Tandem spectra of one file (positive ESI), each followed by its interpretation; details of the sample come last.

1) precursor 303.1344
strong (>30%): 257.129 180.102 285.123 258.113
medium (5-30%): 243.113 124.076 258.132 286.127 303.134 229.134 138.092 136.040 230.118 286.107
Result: Ion formula C16H19N2O4+; adduct and structure open. Estimated probability 0.99. It comes off at 195 s.
Fragment ions: 303.134 C16H19N2O4+ precursor; 286.107 C16H16NO4+ loss of NH3; 285.123 C16H17N2O3+ loss of H2O; 258.113 C15H16NO3+ loss of CH3NO; 257.129 C15H17N2O2+ loss of CH2O2; 243.113 C14H15N2O2+ loss of C2H4O2; 230.118 C14H16NO2+ loss of C2H3NO2; 229.134 C14H17N2O+ loss of C2H2O3; 180.102 C10H14NO2+; 138.092 C8H12NO+; 136.040 C7H6NO2+; 124.076 C7H10NO+

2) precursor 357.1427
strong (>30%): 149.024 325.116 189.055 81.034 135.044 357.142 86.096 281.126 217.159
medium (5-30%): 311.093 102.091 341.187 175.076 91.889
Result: Ion formula C17H22N2NaO5+; adduct and structure open. This ion alone may not settle the call. Estimated probability 0.94. It comes off at 197 s.
Fragment ions: 357.142 C17H22N2NaO5+ precursor; 325.116 C16H18N2NaO4+ loss of CH4O; 281.126 C15H18N2NaO2+ loss of C2H4O3; 217.159 C15H21O+; 189.055 C11H9O3+; 175.076 C11H11O2+; 149.024 C8H5O3+; 135.044 C8H7O2+; 102.091 C5H12NO+; 86.096 C5H12N+; 81.034 C5H5O+

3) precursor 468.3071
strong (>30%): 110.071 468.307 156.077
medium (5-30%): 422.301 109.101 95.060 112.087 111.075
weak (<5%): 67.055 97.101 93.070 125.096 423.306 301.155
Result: C24H42N3O6+; most likely C24H41N3O6 as [M+H]+. No structure assigned. Estimated probability 0.95. It comes off at 197 s.
Fragment ions: 468.307 C24H42N3O6+ precursor; 422.301 C23H40N3O4+ loss of CH2O2; 156.077 C6H10N3O2+; 112.087 C5H10N3+; 110.071 C5H8N3+; 109.101 C8H13+; 97.101 C7H13+; 95.060 C5H7N2+; 93.070 C7H9+; 67.055 C5H7+

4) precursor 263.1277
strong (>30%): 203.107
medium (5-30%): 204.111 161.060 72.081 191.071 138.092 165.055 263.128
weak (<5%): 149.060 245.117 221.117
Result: Ion formula C15H19O4+; adduct and structure open. Estimated probability 1.00. It comes off at 200 s.
Fragment ions: 263.128 C15H19O4+ precursor; 203.107 C13H15O2+ loss of C2H4O2; 191.071 C11H11O3+ loss of C4H8O; 165.055 C9H9O3+ loss of C6H10O; 161.060 C10H9O2+; 149.060 C9H9O2+

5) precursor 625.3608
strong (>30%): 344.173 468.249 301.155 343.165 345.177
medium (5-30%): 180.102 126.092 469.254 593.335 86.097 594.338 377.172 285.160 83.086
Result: C34H49N4O7+; most likely C34H48N4O7 as [M+H]+. No structure assigned. Likely class: Tetrapyrroles and derivatives. Estimated probability 0.93. It comes off at 201 s.
Fragment ions: 593.335 C33H45N4O6+ loss of CH4O; 468.249 C26H34N3O5+; 377.172 C19H25N2O6+; 344.173 C19H24N2O4+•; 343.165 C19H23N2O4+; 301.155 C17H21N2O3+; 285.160 C17H21N2O2+; 180.102 C10H14NO2+; 126.092 C7H12NO+; 86.097 C5H12N+; 83.086 C6H11+

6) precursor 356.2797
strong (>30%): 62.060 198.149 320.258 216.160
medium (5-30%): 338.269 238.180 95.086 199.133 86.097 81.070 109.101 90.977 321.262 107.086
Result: C20H38NO4+; most likely C20H37NO4 as [M+H]+. No structure assigned. Estimated probability 0.88. It comes off at 208 s.
Fragment ions: 338.269 C20H36NO3+ loss of H2O; 320.258 C20H34NO2+ loss of 2 H2O; 238.180 C14H24NO2+; 216.160 C11H22NO3+; 199.133 C11H19O3+; 198.149 C11H20NO2+; 109.101 C8H13+; 107.086 C8H11+; 95.086 C7H11+; 86.097 C5H12N+; 81.070 C6H9+; 62.060 C2H8NO+

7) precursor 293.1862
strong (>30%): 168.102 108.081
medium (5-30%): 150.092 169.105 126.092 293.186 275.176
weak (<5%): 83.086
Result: Ion formula C16H25N2O3+; adduct and structure open. Estimated probability 0.98. It comes off at 212 s.
Fragment ions: 293.186 C16H25N2O3+ precursor; 275.176 C16H23N2O2+ loss of H2O; 168.102 C9H14NO2+; 150.092 C9H12NO+; 126.092 C7H12NO+; 108.081 C7H10N+

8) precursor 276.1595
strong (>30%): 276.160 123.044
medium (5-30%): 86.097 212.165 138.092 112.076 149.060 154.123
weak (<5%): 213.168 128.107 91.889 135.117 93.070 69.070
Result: C16H22NO3+; most likely C16H21NO3 as [M+H]+. No structure assigned. Estimated probability 0.91. It comes off at 213 s.
Fragment ions: 276.160 C16H22NO3+ precursor; 154.123 C9H16NO+; 149.060 C9H9O2+; 138.092 C8H12NO+; 135.117 C10H15+; 128.107 C7H14NO+; 123.044 C7H7O2+; 112.076 C6H10NO+; 93.070 C7H9+; 86.097 C5H12N+; 69.070 C5H9+
Ranked candidates for C16H21NO3 [M+H]+: O=C(C=CCCc1ccc(O)c(O)c1)N1CCCCC1 (in silico) (18%); something else (82%)

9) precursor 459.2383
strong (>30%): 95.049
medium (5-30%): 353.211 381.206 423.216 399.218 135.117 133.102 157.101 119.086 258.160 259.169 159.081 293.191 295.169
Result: Ion formula C26H35O7+; adduct and structure open. Estimated probability 0.96. It comes off at 214 s.
Fragment ions: 399.218 C24H31O5+ loss of C2H4O2; 381.206 C24H29O4+ loss of C2H6O3; 353.211 C23H29O3+; 295.169 C20H23O2+; 293.191 C21H25O+; 259.169 C17H23O2+; 159.081 C11H11O+; 157.101 C12H13+; 135.117 C10H15+; 133.102 C10H13+; 119.086 C9H11+; 95.049 C6H7O+

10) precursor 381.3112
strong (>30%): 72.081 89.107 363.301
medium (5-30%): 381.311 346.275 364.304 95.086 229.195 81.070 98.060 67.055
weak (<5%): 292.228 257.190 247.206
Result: C22H41N2O3+; most likely C22H40N2O3 as [M+H]+. No structure assigned. Estimated probability 0.81. It comes off at 215 s.
Fragment ions: 381.311 C22H41N2O3+ precursor; 363.301 C22H39N2O2+ loss of H2O; 346.275 C22H36NO2+ loss of H2O + NH3; 292.228 C18H30NO2+ loss of C4H11NO; 247.206 C17H27O+; 98.060 C5H8NO+; 95.086 C7H11+; 89.107 C4H13N2+; 81.070 C6H9+; 72.081 C4H10N+; 67.055 C5H7+
Ranked candidates for C22H40N2O3 [M+H]+: CCCCCC(O)C=CC1CCC(=O)C1CCCCC(=O)NCCCCN (in silico) (11%); something else (89%)

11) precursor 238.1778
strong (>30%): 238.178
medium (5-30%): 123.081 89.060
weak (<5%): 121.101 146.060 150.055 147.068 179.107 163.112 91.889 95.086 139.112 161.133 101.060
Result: Ion formula C12H25NNaO2+; adduct and structure open. This ion alone may not settle the call. Estimated probability 0.98. It comes off at 216 s.
Fragment ions: 238.178 C12H25NNaO2+ precursor; 161.133 C12H17+ loss of H8NNaO2; 139.112 C9H15O+ loss of C3H10NNaO; 123.081 C8H11O+; 121.101 C9H13+; 101.060 C5H9O2+; 95.086 C7H11+

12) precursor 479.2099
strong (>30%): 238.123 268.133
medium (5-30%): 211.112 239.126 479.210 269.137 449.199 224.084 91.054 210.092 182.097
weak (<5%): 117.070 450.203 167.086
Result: C28H32ClN2O3+; most likely C28H31ClN2O3 as [M+H]+. No structure assigned. Likely class: Benzene and substituted derivatives. Estimated probability 0.99. It comes off at 217 s.
Fragment ions: 479.210 C28H32ClN2O3+ precursor; 449.199 C27H30ClN2O2+ loss of CH2O; 268.133 C17H18NO2+; 238.123 C16H16NO+; 224.084 C12H15ClNO+; 211.112 C15H15O+; 210.092 C14H12NO+; 182.097 C13H12N+; 167.086 C13H11+; 117.070 C9H9+; 91.054 C7H7+

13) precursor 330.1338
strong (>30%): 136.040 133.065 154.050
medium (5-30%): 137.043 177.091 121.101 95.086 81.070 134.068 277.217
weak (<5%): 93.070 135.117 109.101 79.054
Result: Ion formula C18H20NO5+; adduct and structure open. Likely class: Benzene and substituted derivatives. Estimated probability 1.00. It comes off at 217 s.
Fragment ions: 177.091 C11H13O2+; 154.050 C7H8NO3+; 136.040 C7H6NO2+; 135.117 C10H15+; 133.065 C9H9O+; 121.101 C9H13+; 95.086 C7H11+; 93.070 C7H9+; 81.070 C6H9+

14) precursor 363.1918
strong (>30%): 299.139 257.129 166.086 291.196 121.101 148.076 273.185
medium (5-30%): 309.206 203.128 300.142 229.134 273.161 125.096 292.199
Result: Tentative composition C19H27N2O5+. Estimated probability 0.57. It comes off at 217 s.
Fragment ions: 299.139 C17H19N2O3+ loss of C2H8O2; 291.196 C18H27O3+ loss of CN2O2; 273.185 C18H25O2+ loss of CH2N2O3; 273.161 C16H21N2O2+ loss of C3H6O3; 257.129 C15H17N2O2+; 229.134 C14H17N2O+; 203.128 C10H19O4+; 166.086 C9H12NO2+; 148.076 C9H10NO+; 125.096 C8H13O+; 121.101 C9H13+

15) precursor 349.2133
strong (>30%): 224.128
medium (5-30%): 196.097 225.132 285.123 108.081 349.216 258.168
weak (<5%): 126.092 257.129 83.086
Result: No confident match or formula. It comes off at 218 s.

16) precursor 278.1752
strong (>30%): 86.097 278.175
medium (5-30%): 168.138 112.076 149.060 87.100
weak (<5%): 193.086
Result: Ion formula C16H24NO3+; adduct and structure open. Likely class: Piperidines. Estimated probability 1.00. It comes off at 219 s.
Fragment ions: 278.175 C16H24NO3+ precursor; 193.086 C11H13O3+ loss of C5H11N; 168.138 C10H18NO+; 149.060 C9H9O2+; 112.076 C6H10NO+; 86.097 C5H12N+

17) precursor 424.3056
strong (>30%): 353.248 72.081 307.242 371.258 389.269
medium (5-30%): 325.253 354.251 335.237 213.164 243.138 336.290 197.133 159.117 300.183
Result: Ion formula C24H42NO5+; adduct and structure open. Likely class: Steroids and steroid derivatives. Estimated probability 1.00. It comes off at 220 s.
Fragment ions: 389.269 C24H37O4+ loss of H2O + NH3; 371.258 C24H35O3+ loss of 2 H2O + NH3; 353.248 C24H33O2+ loss of H9NO3; 336.290 C21H38NO2+ loss of C3H4O3; 335.237 C24H31O+ loss of H11NO4; 325.253 C23H33O+ loss of CH9NO4; 307.242 C23H31+; 213.164 C16H21+; 197.133 C15H17+; 159.117 C12H15+

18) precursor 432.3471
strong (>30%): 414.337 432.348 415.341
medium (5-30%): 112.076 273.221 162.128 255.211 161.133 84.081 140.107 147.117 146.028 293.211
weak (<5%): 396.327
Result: C27H46NO3+; most likely C27H45NO3 as [M+H]+. No structure assigned. Likely class: Steroids and steroid derivatives. Estimated probability 0.91. It comes off at 220 s.
Fragment ions: 432.348 C27H46NO3+ precursor; 414.337 C27H44NO2+ loss of H2O; 396.327 C27H42NO+ loss of 2 H2O; 293.211 C18H29O3+; 273.221 C19H29O+; 255.211 C19H27+; 162.128 C11H16N+; 161.133 C12H17+; 147.117 C11H15+; 140.107 C8H14NO+; 112.076 C6H10NO+; 84.081 C5H10N+
Ranked candidates for C27H45NO3 [M+H]+: CC1CNC2C(C)C3C(CC4C5CCC6CC(O)CCC6(C)C5CCC43C)OC2(O)C1 (35%); CC1CNC2(CC1O)OC1CC3C4CCC5CC(O)CCC5(C)C4CCC3(C)C1C2C (6%); Peimine, CC1CCC2N(C1)CC1C3CC4C(CC(O)C5CC(O)CCC54C)C3CCC1C2(C)O (3%); something else (56%)

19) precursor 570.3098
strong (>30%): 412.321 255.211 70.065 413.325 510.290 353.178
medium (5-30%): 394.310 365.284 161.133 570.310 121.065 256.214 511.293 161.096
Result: C29H48NO8S+; most likely C29H47NO8S as [M+H]+. No structure assigned. Estimated probability 0.93. It comes off at 221 s.
Fragment ions: 570.310 C29H48NO8S+ precursor; 510.290 C27H44NO6S+ loss of C2H4O2; 412.321 C27H42NO2+; 394.310 C27H40NO+; 365.284 C26H37O+; 353.178 C19H29O4S+; 255.211 C19H27+; 161.133 C12H17+; 161.096 C11H13O+; 121.065 C8H9O+; 70.065 C4H8N+

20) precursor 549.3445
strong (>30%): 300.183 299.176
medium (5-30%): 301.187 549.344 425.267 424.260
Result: No confident match or formula. It comes off at 221 s.

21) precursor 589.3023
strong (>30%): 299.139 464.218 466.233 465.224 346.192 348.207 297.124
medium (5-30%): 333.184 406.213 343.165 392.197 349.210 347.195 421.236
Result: C33H41N4O6+; most likely C33H40N4O6 as [M+H]+. No structure assigned. Estimated probability 0.97. It comes off at 222 s.
Fragment ions: 466.233 C26H32N3O5+; 464.218 C26H30N3O5+; 421.236 C25H31N3O3+•; 406.213 C24H28N3O3+; 392.197 C23H26N3O3+; 348.207 C22H26N3O+; 346.192 C22H24N3O+; 343.165 C19H23N2O4+; 333.184 C21H23N3O+•; 299.139 C17H19N2O3+; 297.124 C17H17N2O3+

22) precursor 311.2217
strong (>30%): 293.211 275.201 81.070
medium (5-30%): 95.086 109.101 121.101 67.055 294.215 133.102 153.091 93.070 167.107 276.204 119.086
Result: Ion formula C18H31O4+; adduct and structure open. Estimated probability 1.00. It comes off at 225 s.
Fragment ions: 293.211 C18H29O3+ loss of H2O; 275.201 C18H27O2+ loss of 2 H2O; 167.107 C10H15O2+; 153.091 C9H13O2+; 133.102 C10H13+; 121.101 C9H13+; 119.086 C9H11+; 109.101 C8H13+; 95.086 C7H11+; 93.070 C7H9+; 81.070 C6H9+; 67.055 C5H7+

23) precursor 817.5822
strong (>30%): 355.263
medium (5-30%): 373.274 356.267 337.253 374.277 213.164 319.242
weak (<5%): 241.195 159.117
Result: Ion formula C48H81O10+; adduct and structure open. Likely class: Steroids and steroid derivatives. Estimated probability 1.00. It comes off at 226 s.
Fragment ions: 373.274 C24H37O3+; 355.263 C24H35O2+; 337.253 C24H33O+; 319.242 C24H31+; 213.164 C16H21+
Ranked candidates for C24H40O5 [2M+H]+: Muricholic acid, CC(CCC(=O)O)C1CCC2C3C(O)C(O)C4CC(O)CCC4(C)C3CCC12C (30%); something else (70%)

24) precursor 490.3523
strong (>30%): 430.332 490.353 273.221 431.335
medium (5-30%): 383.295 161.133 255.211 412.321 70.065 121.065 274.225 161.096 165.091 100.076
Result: C29H48NO5+; most likely C29H47NO5 as [M+H]+. No structure assigned. Likely class: Steroids and steroid derivatives. Estimated probability 0.93. It comes off at 227 s.
Fragment ions: 490.353 C29H48NO5+ precursor; 430.332 C27H44NO3+ loss of C2H4O2; 412.321 C27H42NO2+ loss of C2H6O3; 383.295 C26H39O2+; 273.221 C19H29O+; 255.211 C19H27+; 165.091 C10H13O2+; 161.133 C12H17+; 161.096 C11H13O+; 121.065 C8H9O+; 100.076 C5H10NO+; 70.065 C4H8N+
Ranked candidates for C29H47NO5 [M+H]+: CC(=O)OC1CC(CO)CNC12OC1CC3C4CCC5CC(O)CCC5(C)C4CCC3(C)C1C2C (in silico) (15%); CC(=O)OC1CCC2(C)C(CCC3C2CCC2(C)C3CC3OC4(NCC(CO)CC4O)C(C)C32)C1 (in silico) (3%); something else (82%)

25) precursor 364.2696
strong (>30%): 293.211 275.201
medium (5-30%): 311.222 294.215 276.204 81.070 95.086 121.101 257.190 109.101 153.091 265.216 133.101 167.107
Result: C18H38NO6+; most likely C18H34O6 as [M+NH4]+. No structure assigned. Likely class: Fatty Acyls. Estimated probability 0.96. It comes off at 227 s.
Fragment ions: 311.222 C18H31O4+ loss of 2 H2O + NH3; 293.211 C18H29O3+ loss of H9NO3; 275.201 C18H27O2+ loss of H11NO4; 265.216 C17H29O2+ loss of CH9NO4; 167.107 C10H15O2+; 153.091 C9H13O2+; 133.101 C10H13+; 121.101 C9H13+; 109.101 C8H13+; 95.086 C7H11+; 81.070 C6H9+
Ranked candidates for C18H34O6 [M+NH4]+: Phloionic acid, O=C(O)CCCCCCCC(O)C(O)CCCCCCCC(=O)O (46%); something else (54%)

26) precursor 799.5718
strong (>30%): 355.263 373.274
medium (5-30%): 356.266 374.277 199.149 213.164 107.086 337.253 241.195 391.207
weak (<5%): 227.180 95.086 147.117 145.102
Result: Ion formula C48H79O9+; adduct and structure open. This ion alone may not settle the call. Estimated probability 0.93. It comes off at 228 s.
Fragment ions: 391.207 C29H27O+; 373.274 C24H37O3+; 355.263 C24H35O2+; 337.253 C24H33O+; 241.195 C18H25+; 227.180 C17H23+; 213.164 C16H21+; 199.149 C15H19+; 147.117 C11H15+; 107.086 C8H11+; 95.086 C7H11+

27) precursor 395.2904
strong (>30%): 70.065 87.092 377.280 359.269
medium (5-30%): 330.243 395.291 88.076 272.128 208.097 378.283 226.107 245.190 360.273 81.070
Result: C22H39N2O4+; most likely C22H38N2O4 as [M+H]+. No structure assigned. Estimated probability 0.83. It comes off at 228 s.
Fragment ions: 395.291 C22H39N2O4+ precursor; 377.280 C22H37N2O3+ loss of H2O; 359.269 C22H35N2O2+ loss of 2 H2O; 330.243 C21H32NO2+ loss of CH7NO2; 245.190 C17H25O+; 226.107 C11H16NO4+; 208.097 C11H14NO3+; 88.076 C4H10NO+; 87.092 C4H11N2+; 81.070 C6H9+; 70.065 C4H8N+

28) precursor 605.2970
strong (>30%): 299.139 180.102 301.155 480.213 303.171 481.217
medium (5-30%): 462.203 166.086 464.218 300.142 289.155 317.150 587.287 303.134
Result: C33H41N4O7+; most likely C33H40N4O7 as [M+H]+. No structure assigned. Likely class: Tetrapyrroles and derivatives. Estimated probability 0.94. It comes off at 228 s.
Fragment ions: 587.287 C33H39N4O6+ loss of H2O; 480.213 C26H30N3O6+; 464.218 C26H30N3O5+; 462.203 C26H28N3O5+; 317.150 C17H21N2O4+; 303.171 C17H23N2O3+; 303.134 C16H19N2O4+; 301.155 C17H21N2O3+; 299.139 C17H19N2O3+; 289.155 C16H21N2O3+; 180.102 C10H14NO2+; 166.086 C9H12NO2+

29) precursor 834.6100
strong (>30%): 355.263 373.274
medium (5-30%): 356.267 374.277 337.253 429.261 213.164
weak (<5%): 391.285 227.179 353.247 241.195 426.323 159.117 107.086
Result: Ion formula C48H84NO10+; adduct and structure open. Estimated probability 0.95. It comes off at 229 s.
Fragment ions: 391.285 C24H39O4+; 373.274 C24H37O3+; 355.263 C24H35O2+; 353.247 C24H33O2+; 337.253 C24H33O+; 227.179 C17H23+; 213.164 C16H21+

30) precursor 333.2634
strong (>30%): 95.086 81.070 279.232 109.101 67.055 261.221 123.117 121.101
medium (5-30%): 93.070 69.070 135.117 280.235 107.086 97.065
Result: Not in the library, but it fragments like 13,14-dihydro Prostaglandin F1-alpha (CCCCCC(O)CCC1C(O)CC(O)C1CCCCCCC(=O)O) offset by -26.0157 = -C2H2. 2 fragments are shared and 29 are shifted. Ion C18H37O5+, neutral C18H36O5. Most simply C2H2 fewer, position undetermined. The link is tentative. It comes off at 229 s.
Fragment ions: 279.232 C18H31O2+ loss of 3 H2O; 261.221 C18H29O+ loss of H8O4; 135.117 C10H15+; 123.117 C9H15+; 121.101 C9H13+; 109.101 C8H13+; 107.086 C8H11+; 95.086 C7H11+; 93.070 C7H9+; 81.070 C6H9+; 69.070 C5H9+; 67.055 C5H7+

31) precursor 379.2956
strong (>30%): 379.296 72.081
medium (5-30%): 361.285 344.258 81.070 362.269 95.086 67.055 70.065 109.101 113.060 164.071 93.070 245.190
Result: C22H39N2O3+; most likely C22H38N2O3 as [M+H]+. No structure assigned. Estimated probability 0.82. It comes off at 230 s.
Fragment ions: 379.296 C22H39N2O3+ precursor; 362.269 C22H36NO3+ loss of NH3; 361.285 C22H37N2O2+ loss of H2O; 344.258 C22H34NO2+ loss of H2O + NH3; 245.190 C17H25O+; 164.071 C9H10NO2+; 113.060 C6H9O2+; 109.101 C8H13+; 95.086 C7H11+; 93.070 C7H9+; 81.070 C6H9+; 72.081 C4H10N+; 70.065 C4H8N+; 67.055 C5H7+

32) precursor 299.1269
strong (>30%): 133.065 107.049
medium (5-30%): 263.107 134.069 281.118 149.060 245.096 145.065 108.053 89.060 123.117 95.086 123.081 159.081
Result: [M+H]+ of C18H18O4. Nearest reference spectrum Enterolactone, O=C1OCC(Cc2cccc(O)c2)C1Cc1cccc(O)c1; the fit is partial, so an isomer is as likely. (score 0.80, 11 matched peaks). It comes off at 231 s.
Fragment ions: 281.118 C18H17O3+ loss of H2O; 263.107 C18H15O2+ loss of 2 H2O; 245.096 C18H13O+ loss of 3 H2O; 159.081 C11H11O+; 149.060 C9H9O2+; 145.065 C10H9O+; 133.065 C9H9O+; 107.049 C7H7O+

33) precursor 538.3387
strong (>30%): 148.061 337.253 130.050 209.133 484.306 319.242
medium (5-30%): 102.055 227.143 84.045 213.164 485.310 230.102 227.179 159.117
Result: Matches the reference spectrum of Glu-CA. Formula C29H47NO8, ion [M+H]+, structure CC(CCC(=O)NC(CCC(=O)O)C(=O)O)C1CCC2C3C(O)CC4CC(O)CCC4(C)C3CC(O)C12C. The isomer Glu-aMCA (CC(CCC(=O)NC(CCC(=O)O)C(=O)O)C1CCC2C3C(O)C(O)C4CC(O)CCC4(C)C3CCC12C) fits about as well. It comes off at 231 s.
Fragment ions: 484.306 C29H42NO5+ loss of 3 H2O; 230.102 C10H16NO5+; 227.179 C17H23+; 227.143 C16H19O+; 213.164 C16H21+; 209.133 C16H17+; 159.117 C12H15+; 148.061 C5H10NO4+; 130.050 C5H8NO3+; 102.055 C4H8NO2+; 84.045 C4H6NO+
